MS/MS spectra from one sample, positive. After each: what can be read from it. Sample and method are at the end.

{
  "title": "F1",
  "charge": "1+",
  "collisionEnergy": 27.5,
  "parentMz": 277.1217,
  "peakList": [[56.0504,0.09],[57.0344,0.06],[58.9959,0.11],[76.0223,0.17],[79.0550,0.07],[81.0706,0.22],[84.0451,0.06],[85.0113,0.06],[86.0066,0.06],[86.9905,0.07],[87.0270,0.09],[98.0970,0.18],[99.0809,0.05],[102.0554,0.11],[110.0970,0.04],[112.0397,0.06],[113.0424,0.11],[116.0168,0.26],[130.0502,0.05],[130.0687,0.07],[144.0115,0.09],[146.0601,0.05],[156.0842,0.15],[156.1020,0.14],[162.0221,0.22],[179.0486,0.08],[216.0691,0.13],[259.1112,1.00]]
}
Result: C11H21N2O4S+; most likely C11H20N2O4S as [M+H]+. No structure assigned. Likely class: Carboxylic acids and derivatives.
Peaks: 56.0504: C3H6N+ | 57.0344: C3H5O+ | 58.9959: C2H3S+ | 76.0223: C2H6NS+ | 79.0550: C6H7+ | 81.0706: C6H9+ | 84.0451: C4H6NO+ | 85.0113: C4H5S+ | 86.0066: C3H4NS+ | 86.9905: C3H3OS+ | 87.0270: C4H7S+ | 98.0970: C6H12N+ | 99.0809: C6H11O+ | 102.0554: C4H8NO2+ | 112.0397: C5H6NO2+ | 113.0424: C6H9S+ | 116.0168: C4H6NOS+ | 130.0502: C5H8NO3+ | 130.0687: C6H12NS+ | 144.0115: C5H6NO2S+ | 146.0601: C9H8NO+ | 156.0842: C8H14NS+ | 156.1020: C8H14NO2+ | 162.0221: C5H8NO3S+ | 179.0486: C5H11N2O3S+ | 216.0691: C9H14NO3S+ | 259.1112: C11H19N2O3S+

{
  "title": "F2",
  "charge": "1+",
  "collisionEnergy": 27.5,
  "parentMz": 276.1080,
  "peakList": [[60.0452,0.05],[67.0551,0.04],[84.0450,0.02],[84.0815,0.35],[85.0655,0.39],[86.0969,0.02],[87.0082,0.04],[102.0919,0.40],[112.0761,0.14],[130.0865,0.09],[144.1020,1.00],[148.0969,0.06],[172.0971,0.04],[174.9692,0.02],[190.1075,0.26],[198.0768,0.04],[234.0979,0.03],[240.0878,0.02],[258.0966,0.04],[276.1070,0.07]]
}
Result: Composition C11H18NO7+; not identified further. Likely class: Carboxylic acids and derivatives.
Peaks: 60.0452: C2H6NO+ | 67.0551: C5H7+ | 84.0815: C5H10N+ | 85.0655: C5H9O+ | 102.0919: C5H12NO+ | 112.0761: C6H10NO+ | 130.0865: C6H12NO2+ | 144.1020: C7H14NO2+ | 148.0969: C6H14NO3+ | 172.0971: C8H14NO3+ | 190.1075: C8H16NO4+ | 276.1070: C11H18NO7+ (precursor)

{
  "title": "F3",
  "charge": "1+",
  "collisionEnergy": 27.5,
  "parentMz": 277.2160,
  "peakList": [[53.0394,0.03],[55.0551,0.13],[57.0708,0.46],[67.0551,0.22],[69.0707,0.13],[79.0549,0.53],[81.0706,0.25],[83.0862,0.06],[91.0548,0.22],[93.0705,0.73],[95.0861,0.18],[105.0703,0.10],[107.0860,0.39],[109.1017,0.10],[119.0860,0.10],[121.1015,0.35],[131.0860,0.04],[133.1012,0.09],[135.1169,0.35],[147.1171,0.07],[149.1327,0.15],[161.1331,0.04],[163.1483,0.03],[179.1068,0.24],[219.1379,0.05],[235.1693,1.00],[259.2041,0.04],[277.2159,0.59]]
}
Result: Composition C18H29O2+; not identified further.
Peaks: 55.0551: C4H7+ | 57.0708: C4H9+ | 67.0551: C5H7+ | 69.0707: C5H9+ | 79.0549: C6H7+ | 81.0706: C6H9+ | 83.0862: C6H11+ | 91.0548: C7H7+ | 93.0705: C7H9+ | 95.0861: C7H11+ | 105.0703: C8H9+ | 107.0860: C8H11+ | 109.1017: C8H13+ | 119.0860: C9H11+ | 121.1015: C9H13+ | 133.1012: C10H13+ | 135.1169: C10H15+ | 147.1171: C11H15+ | 149.1327: C11H17+ | 161.1331: C12H17+ | 179.1068: C11H15O2+ | 219.1379: C14H19O2+ | 235.1693: C15H23O2+ | 277.2159: C18H29O2+ (precursor)

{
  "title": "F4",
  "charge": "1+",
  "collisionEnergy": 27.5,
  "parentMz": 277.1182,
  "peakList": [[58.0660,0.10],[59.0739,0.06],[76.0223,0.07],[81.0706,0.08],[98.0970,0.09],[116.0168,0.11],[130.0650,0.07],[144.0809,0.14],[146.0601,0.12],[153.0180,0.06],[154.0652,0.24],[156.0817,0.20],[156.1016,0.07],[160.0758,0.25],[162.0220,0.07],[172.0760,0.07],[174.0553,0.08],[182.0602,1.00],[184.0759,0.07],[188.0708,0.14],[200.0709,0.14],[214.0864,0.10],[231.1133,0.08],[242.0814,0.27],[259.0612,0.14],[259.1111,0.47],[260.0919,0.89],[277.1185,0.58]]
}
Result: Composition C14H17N2O4+; not identified further.
Peaks: 58.0660: C3H8N+ | 81.0706: C6H9+ | 98.0970: C6H12N+ | 130.0650: C9H8N+ | 144.0809: C10H10N+ | 146.0601: C9H8NO+ | 153.0180: C7H5O4+ | 154.0652: C11H8N+ | 156.0817: C11H10N+ | 156.1016: C8H14NO2+ | 160.0758: C10H10NO+ | 172.0760: C11H10NO+ | 174.0553: C10H8NO2+ | 182.0602: C12H8NO+ | 184.0759: C12H10NO+ | 188.0708: C11H10NO2+ | 200.0709: C12H10NO2+ | 214.0864: C13H12NO2+ | 231.1133: C13H15N2O2+ | 242.0814: C14H12NO3+ | 260.0919: C14H14NO4+ | 277.1185: C14H17N2O4+ (precursor)

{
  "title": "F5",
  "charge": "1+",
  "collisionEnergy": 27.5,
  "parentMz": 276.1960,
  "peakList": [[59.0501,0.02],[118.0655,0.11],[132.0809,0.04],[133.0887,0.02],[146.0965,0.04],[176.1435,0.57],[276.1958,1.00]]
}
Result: Composition C17H26NO2+; not identified further.
Peaks: 59.0501: C3H7O+ | 118.0655: C8H8N+ | 132.0809: C9H10N+ | 146.0965: C10H12N+ | 176.1435: C12H18N+ | 276.1958: C17H26NO2+ (precursor)

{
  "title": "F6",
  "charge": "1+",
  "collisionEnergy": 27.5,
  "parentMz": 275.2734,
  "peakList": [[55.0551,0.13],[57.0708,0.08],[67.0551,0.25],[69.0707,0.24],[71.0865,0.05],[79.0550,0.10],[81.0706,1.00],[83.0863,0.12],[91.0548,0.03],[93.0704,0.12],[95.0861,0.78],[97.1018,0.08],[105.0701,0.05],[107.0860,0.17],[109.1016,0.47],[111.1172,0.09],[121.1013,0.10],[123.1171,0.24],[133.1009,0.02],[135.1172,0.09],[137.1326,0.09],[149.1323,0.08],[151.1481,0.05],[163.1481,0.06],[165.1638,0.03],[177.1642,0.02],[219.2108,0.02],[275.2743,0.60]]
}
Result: Composition C20H35+; not identified further.
Candidates for C20H36O [M+H-H2O]+, with the chance of each: icosa-9,11,14-trien-8-ol, CCCCCC=CCC=CC=CC(O)CCCCCCC: 0.06 | 6R,7S-Epoxy-3Z,9Z-eicosadiene, CCC=CCC1OC1CC=CCCCCCCCCCC: 0.04 | something else: 0.90
Peaks: 55.0551: C4H7+ | 57.0708: C4H9+ | 67.0551: C5H7+ | 69.0707: C5H9+ | 71.0865: C5H11+ | 79.0550: C6H7+ | 81.0706: C6H9+ | 83.0863: C6H11+ | 93.0704: C7H9+ | 95.0861: C7H11+ | 97.1018: C7H13+ | 105.0701: C8H9+ | 107.0860: C8H11+ | 109.1016: C8H13+ | 111.1172: C8H15+ | 121.1013: C9H13+ | 123.1171: C9H15+ | 135.1172: C10H15+ | 137.1326: C10H17+ | 149.1323: C11H17+ | 151.1481: C11H19+ | 163.1481: C12H19+ | 275.2743: C20H35+ (precursor)

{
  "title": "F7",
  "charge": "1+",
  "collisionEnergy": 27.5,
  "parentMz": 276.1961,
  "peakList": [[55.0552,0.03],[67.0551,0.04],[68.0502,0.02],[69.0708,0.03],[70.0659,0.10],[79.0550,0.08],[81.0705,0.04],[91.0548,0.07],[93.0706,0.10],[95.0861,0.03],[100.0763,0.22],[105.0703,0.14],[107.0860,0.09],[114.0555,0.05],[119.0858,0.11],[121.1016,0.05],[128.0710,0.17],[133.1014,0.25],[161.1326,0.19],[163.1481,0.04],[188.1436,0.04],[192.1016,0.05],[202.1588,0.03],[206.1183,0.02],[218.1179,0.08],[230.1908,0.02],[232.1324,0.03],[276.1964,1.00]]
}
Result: Composition C17H26NO2+; not identified further. Likely class: Carboxylic acids and derivatives.
Peaks: 55.0552: C4H7+ | 67.0551: C5H7+ | 68.0502: C4H6N+ | 69.0708: C5H9+ | 70.0659: C4H8N+ | 79.0550: C6H7+ | 81.0705: C6H9+ | 91.0548: C7H7+ | 93.0706: C7H9+ | 95.0861: C7H11+ | 100.0763: C5H10NO+ | 105.0703: C8H9+ | 107.0860: C8H11+ | 114.0555: C5H8NO2+ | 119.0858: C9H11+ | 121.1016: C9H13+ | 128.0710: C6H10NO2+ | 133.1014: C10H13+ | 161.1326: C12H17+ | 163.1481: C12H19+ | 188.1436: C13H18N+ | 192.1016: C11H14NO2+ | 202.1588: C14H20N+ | 206.1183: C12H16NO2+ | 218.1179: C13H16NO2+ | 230.1908: C16H24N+ | 276.1964: C17H26NO2+ (precursor)

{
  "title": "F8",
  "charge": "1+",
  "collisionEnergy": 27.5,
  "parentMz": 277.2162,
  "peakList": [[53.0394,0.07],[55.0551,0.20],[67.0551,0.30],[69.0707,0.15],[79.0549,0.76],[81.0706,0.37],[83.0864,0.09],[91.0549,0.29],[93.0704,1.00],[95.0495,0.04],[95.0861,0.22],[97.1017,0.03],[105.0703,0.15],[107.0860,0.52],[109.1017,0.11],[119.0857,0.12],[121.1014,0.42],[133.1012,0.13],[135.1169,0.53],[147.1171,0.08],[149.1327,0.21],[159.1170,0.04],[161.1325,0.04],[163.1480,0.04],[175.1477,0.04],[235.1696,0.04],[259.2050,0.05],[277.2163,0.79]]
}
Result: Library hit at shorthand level: FA 18:3;O | C18H30O3 | [M+H-H2O]+. Compound class: fatty acid.
Peaks: 55.0551: C4H7+ | 67.0551: C5H7+ | 69.0707: C5H9+ | 79.0549: C6H7+ | 81.0706: C6H9+ | 83.0864: C6H11+ | 91.0549: C7H7+ | 93.0704: C7H9+ | 95.0495: C6H7O+ | 95.0861: C7H11+ | 97.1017: C7H13+ | 105.0703: C8H9+ | 107.0860: C8H11+ | 109.1017: C8H13+ | 119.0857: C9H11+ | 121.1014: C9H13+ | 133.1012: C10H13+ | 135.1169: C10H15+ | 147.1171: C11H15+ | 149.1327: C11H17+ | 159.1170: C12H15+ | 161.1325: C12H17+ | 163.1480: C12H19+ | 175.1477: C13H19+ | 235.1696: C15H23O2+ | 277.2163: C18H29O2+ (precursor)

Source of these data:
Species named by the depositors: Pleuropterus multiflorus
Instrument: Q Exactive
Project: Reference metabolome of Pleuropterus multiflorus, several tissues, redundant spectra removed
